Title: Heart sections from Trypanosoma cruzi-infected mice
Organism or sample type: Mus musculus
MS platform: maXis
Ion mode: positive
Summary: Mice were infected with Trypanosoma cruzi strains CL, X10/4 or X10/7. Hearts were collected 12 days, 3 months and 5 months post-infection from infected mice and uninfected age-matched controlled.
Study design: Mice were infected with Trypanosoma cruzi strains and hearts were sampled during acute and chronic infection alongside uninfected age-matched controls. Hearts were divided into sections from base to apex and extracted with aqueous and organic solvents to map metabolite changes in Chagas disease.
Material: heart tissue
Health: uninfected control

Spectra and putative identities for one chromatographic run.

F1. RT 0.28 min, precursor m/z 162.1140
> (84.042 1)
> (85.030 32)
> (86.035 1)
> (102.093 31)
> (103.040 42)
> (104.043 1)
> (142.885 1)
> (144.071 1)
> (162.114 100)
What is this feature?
The ion is C7H16NO3+. Estimated probability 1.00.
Fragment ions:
- 162.114: C7H16NO3+ (precursor)
- 103.040: C4H7O3+
- 102.093: C5H12NO+
- 85.030: C4H5O2+

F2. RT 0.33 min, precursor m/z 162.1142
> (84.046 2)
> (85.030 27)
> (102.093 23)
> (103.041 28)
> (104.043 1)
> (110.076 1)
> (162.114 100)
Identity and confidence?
The ion is C7H16NO3+. Estimated probability 1.00.
Fragment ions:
- 162.114: C7H16NO3+ (precursor)
- 103.041: C4H7O3+
- 102.093: C5H12NO+
- 85.030: C4H5O2+
- 84.046: C4H6NO+

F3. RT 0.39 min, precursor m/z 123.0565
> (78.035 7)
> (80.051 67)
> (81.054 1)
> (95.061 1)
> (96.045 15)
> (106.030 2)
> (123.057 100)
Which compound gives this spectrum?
The ion is C6H7N2O+. Estimated probability 1.00.
Fragment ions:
- 123.057: C6H7N2O+ (precursor)
- 96.045: C5H6NO+
- 80.051: C5H6N+
- 78.035: C5H4N+

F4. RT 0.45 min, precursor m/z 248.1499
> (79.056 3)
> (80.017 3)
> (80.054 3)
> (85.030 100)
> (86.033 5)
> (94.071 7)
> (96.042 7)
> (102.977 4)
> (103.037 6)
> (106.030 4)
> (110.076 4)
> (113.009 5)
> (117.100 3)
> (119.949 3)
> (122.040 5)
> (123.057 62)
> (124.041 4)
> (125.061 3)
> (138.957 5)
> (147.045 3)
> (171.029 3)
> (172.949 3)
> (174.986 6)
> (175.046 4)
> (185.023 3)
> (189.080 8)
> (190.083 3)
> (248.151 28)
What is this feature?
The ion is C11H22NO5+. Estimated probability 0.92.
Fragment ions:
- 248.151: C11H22NO5+ (precursor)
- 189.080: C8H13O5+
- 85.030: C4H5O2+

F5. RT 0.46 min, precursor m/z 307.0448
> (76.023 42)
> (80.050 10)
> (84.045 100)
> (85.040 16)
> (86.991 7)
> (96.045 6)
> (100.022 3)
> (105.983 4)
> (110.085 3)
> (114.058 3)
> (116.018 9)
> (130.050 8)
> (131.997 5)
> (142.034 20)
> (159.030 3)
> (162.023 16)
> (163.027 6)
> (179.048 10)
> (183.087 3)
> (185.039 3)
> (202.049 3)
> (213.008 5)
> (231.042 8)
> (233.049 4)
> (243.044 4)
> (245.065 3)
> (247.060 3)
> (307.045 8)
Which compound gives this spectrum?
Unknown.

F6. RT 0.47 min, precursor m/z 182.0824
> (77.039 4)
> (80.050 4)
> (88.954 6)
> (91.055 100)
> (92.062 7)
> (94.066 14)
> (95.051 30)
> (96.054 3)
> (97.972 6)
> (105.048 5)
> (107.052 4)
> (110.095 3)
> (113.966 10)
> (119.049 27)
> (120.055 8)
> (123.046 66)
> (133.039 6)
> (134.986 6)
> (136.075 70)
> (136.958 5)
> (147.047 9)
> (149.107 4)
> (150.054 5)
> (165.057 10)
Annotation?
[M+H]+ of Tyrosine (C9H11NO3); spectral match. NC(Cc1ccc(O)cc1)C(=O)O Isomers are not excluded.
Fragment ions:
- 165.057: C9H9O3+
- 147.047: C9H7O2+
- 136.075: C8H10NO+ tyrosine immonium
- 123.046: C7H7O2+
- 119.049: C8H7O+
- 107.052: C7H7O+ hydroxybenzyl
- 95.051: C6H7O+
- 91.055: C7H7+ benzyl/tropylium
- 77.039: C6H5+ phenyl

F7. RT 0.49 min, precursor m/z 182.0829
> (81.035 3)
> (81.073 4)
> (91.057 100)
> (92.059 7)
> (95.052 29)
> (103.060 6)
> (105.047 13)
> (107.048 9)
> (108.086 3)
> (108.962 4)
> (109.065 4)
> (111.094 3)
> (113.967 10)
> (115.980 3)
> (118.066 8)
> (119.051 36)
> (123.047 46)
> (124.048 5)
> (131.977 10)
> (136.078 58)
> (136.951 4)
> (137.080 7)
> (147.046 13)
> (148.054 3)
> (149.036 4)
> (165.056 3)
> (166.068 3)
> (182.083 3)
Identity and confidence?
C9H11NO3, [M+H]+: Tyrosine or an isomer (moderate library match). NC(Cc1ccc(O)cc1)C(=O)O.
Fragment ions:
- 182.083: C9H12NO3+ (precursor)
- 165.056: C9H9O3+
- 147.046: C9H7O2+
- 136.078: C8H10NO+
- 123.047: C7H7O2+
- 119.051: C8H7O+
- 118.066: C8H8N+
- 109.065: C7H9O+
- 95.052: C6H7O+
- 91.057: C7H7+

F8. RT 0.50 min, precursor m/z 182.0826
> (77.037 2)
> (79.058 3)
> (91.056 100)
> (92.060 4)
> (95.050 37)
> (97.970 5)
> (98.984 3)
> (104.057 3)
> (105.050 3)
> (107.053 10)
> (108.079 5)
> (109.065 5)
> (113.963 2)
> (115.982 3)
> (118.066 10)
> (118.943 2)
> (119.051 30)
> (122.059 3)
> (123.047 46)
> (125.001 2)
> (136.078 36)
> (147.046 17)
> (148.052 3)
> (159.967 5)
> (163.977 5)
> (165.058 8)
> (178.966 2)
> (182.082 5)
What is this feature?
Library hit: Tyrosine; C9H11NO3; [M+H]+; NC(Cc1ccc(O)cc1)C(=O)O.
Fragment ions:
- 182.082: C9H12NO3+ (precursor)
- 147.046: C9H7O2+
- 136.078: C8H10NO+ tyrosine immonium
- 119.051: C8H7O+
- 118.066: C8H8N+
- 109.065: C7H9O+
- 95.050: C6H7O+
- 91.056: C7H7+ benzyl/tropylium

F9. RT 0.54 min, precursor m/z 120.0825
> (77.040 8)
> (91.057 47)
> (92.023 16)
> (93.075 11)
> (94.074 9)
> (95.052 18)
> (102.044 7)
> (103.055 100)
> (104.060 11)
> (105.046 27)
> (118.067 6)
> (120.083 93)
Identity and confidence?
The ion is C8H10N+. Estimated probability 1.00.
Fragment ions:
- 120.083: C8H10N+ (precursor)
- 103.055: C8H7+
- 91.057: C7H7+
- 77.040: C6H5+

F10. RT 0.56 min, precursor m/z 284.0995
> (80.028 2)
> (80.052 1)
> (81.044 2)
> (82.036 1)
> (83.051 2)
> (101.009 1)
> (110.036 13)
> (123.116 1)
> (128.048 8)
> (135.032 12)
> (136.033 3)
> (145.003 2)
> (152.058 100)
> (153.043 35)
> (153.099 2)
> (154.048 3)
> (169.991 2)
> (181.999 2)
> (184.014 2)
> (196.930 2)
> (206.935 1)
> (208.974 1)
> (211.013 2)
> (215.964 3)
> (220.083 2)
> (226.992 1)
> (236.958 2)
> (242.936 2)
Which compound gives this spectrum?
Likely formula C10H13N5O5 ([M+H]+, ion C10H14N5O5+). Estimated probability 0.97.
Structure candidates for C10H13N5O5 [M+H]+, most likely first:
- Guanosine, Nc1nc2c(ncn2C2OC(CO)C(O)C2O)c(=O)[nH]1, p=42%
- not listed, p=58%
Fragment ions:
- 153.043: C5H5N4O2+
- 152.058: C5H6N5O+
- 110.036: C4H4N3O+

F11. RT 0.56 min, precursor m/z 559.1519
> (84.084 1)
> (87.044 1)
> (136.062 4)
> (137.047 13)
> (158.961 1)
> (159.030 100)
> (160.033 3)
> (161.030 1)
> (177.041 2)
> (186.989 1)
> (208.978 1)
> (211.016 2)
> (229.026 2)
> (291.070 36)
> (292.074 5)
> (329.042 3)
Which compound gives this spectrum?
The ion is C20H24N8NaO10+. Estimated probability 0.99.
Structure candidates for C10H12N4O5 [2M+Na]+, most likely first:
- Inosine, O=c1nc[nH]c2c1ncn2C1OC(CO)C(O)C1O, p=30%
- not listed, p=70%

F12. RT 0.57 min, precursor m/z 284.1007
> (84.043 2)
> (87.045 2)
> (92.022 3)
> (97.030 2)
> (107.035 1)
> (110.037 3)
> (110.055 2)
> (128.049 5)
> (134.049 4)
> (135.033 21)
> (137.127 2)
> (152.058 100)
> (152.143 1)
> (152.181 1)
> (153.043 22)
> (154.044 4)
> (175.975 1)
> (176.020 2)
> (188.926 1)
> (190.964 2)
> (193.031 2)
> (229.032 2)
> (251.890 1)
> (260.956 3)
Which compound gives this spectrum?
Likely formula C10H13N5O5 ([M+H]+, ion C10H14N5O5+). Estimated probability 0.98.
Structure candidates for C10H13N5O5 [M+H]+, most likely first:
- Guanosine, Nc1nc2c(ncn2C2OC(CO)C(O)C2O)c(=O)[nH]1, p=42%
- not listed, p=58%
Fragment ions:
- 153.043: C5H5N4O2+
- 152.058: C5H6N5O+

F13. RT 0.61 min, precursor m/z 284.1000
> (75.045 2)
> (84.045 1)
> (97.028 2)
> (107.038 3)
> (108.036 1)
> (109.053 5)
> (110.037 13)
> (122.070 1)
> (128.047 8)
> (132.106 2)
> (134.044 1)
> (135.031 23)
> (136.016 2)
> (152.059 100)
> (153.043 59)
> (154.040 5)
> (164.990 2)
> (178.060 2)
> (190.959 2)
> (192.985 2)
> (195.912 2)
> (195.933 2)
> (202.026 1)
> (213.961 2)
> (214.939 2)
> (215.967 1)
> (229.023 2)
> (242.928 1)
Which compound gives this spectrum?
Likely formula C10H13N5O5 ([M+H]+, ion C10H14N5O5+). Likely class: Purine nucleosides. Estimated probability 0.97.
Structure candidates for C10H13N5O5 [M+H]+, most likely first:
- Guanosine, Nc1nc2c(ncn2C2OC(CO)C(O)C2O)c(=O)[nH]1, p=42%
- not listed, p=58%
Fragment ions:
- 153.043: C5H5N4O2+
- 152.059: C5H6N5O+
- 128.047: C4H6N3O2+
- 110.037: C4H4N3O+
- 109.053: C4H5N4+

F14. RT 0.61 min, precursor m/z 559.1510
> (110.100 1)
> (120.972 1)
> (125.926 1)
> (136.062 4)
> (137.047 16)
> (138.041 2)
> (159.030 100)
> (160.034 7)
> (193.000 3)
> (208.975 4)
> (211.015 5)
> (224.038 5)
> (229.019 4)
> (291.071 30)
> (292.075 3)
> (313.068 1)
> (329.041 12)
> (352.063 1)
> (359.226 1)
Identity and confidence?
The ion is C20H24N8NaO10+. Likely class: Purine nucleosides. Estimated probability 0.99.
Structure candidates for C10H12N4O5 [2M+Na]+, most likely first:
- Inosine, O=c1nc[nH]c2c1ncn2C1OC(CO)C(O)C1O, p=30%
- not listed, p=70%

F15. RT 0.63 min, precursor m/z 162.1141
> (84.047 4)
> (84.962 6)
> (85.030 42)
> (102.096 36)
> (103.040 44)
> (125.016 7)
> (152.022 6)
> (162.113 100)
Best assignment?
The ion is C7H16NO3+. Estimated probability 1.00.
Fragment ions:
- 162.113: C7H16NO3+ (precursor)
- 103.040: C4H7O3+
- 85.030: C4H5O2+
- 84.047: C4H6NO+

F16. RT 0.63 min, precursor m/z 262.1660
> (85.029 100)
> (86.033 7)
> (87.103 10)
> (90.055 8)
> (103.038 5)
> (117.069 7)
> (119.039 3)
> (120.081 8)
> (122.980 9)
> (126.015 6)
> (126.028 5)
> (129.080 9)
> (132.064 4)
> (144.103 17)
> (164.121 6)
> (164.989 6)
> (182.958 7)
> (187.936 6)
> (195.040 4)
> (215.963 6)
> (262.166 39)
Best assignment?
Fragments are those of a acylcarnitine. Mass fits CAR 5:0;O, C12H23NO5, as [M+H]+. Only the carbons, unsaturation and extra oxygens of the chain are known.
Fragment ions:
- 262.166: C12H24NO5+ (precursor)
- 144.103: C7H14NO2+
- 120.081: C8H10N+
- 103.038: C4H7O3+
- 90.055: C3H8NO2+
- 85.029: C4H5O2+

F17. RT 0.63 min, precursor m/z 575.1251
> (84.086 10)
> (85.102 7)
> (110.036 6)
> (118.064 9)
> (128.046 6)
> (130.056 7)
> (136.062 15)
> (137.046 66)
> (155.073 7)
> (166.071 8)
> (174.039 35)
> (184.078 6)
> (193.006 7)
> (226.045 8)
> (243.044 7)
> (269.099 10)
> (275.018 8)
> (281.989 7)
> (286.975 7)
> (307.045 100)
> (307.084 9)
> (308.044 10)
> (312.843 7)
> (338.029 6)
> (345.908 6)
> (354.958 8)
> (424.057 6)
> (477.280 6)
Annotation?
Unknown.

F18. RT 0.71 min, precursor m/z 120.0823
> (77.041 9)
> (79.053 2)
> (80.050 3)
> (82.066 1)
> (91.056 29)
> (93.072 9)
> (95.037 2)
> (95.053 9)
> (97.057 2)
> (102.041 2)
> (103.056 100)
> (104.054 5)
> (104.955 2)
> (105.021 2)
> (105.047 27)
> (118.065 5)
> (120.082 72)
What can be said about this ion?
The ion is C8H10N+. Estimated probability 1.00.
Fragment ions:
- 120.082: C8H10N+ (precursor)
- 103.056: C8H7+
- 93.072: C7H9+
- 91.056: C7H7+
- 77.041: C6H5+

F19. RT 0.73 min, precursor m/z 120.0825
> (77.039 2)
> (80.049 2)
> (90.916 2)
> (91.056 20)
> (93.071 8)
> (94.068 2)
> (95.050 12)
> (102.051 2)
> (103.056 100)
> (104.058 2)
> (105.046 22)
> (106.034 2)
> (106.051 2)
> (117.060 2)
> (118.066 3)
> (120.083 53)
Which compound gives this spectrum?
The ion is C8H10N+. Estimated probability 1.00.
Fragment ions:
- 120.083: C8H10N+ (precursor)
- 103.056: C8H7+
- 93.071: C7H9+
- 91.056: C7H7+

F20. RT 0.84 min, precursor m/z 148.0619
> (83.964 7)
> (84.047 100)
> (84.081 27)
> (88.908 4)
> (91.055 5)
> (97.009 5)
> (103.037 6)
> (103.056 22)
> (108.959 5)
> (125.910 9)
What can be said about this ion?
glutamic acid, NC(CCC(=O)O)C(=O)O; C5H9NO4, [M+H]+. No standard was run. Likely class: Carboxylic acids and derivatives. Estimated probability 0.91.
Structure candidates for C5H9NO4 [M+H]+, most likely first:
- glutamic acid, NC(CCC(=O)O)C(=O)O, p=91%
- not listed, p=9%
Fragment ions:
- 84.047: C4H6NO+

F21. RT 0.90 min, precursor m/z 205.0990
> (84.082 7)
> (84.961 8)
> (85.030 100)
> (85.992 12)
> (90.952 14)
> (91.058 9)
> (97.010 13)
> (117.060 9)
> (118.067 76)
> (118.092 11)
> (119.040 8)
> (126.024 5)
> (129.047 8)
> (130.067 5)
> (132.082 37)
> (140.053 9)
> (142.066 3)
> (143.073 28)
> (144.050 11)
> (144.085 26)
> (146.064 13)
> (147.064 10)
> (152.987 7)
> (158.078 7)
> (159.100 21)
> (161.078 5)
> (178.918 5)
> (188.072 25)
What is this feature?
Likely formula C11H12N2O2 ([M+H]+, ion C11H13N2O2+). Estimated probability 0.90.
Structure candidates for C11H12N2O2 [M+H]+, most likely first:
- Tryptophan, NC(Cc1c[nH]c2ccccc12)C(=O)O, p=33%
- not listed, p=67%
Fragment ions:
- 188.072: C11H10NO2+
- 132.082: C9H10N+
- 130.067: C9H8N+
- 129.047: C8H5N2+
- 118.067: C8H8N+
- 85.030: C4H5O2+
- 84.082: C5H10N+

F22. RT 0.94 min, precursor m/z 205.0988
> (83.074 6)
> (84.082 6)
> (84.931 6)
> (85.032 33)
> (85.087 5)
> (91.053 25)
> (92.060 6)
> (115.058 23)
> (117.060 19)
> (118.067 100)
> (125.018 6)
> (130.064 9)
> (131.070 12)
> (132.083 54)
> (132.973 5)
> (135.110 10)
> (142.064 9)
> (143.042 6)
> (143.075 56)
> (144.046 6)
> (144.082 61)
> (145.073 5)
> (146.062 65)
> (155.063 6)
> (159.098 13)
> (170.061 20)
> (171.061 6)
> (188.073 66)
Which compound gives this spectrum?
[M+H]+ of C11H12N2O2. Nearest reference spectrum Tryptophan, NC(Cc1c[nH]c2ccccc12)C(=O)O; the fit is partial, so an isomer is as likely.
Fragment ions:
- 188.073: C11H10NO2+
- 170.061: C11H8NO+
- 146.062: C9H8NO+
- 144.082: C10H10N+
- 132.083: C9H10N+
- 118.067: C8H8N+
- 91.053: C2H7N2O2+
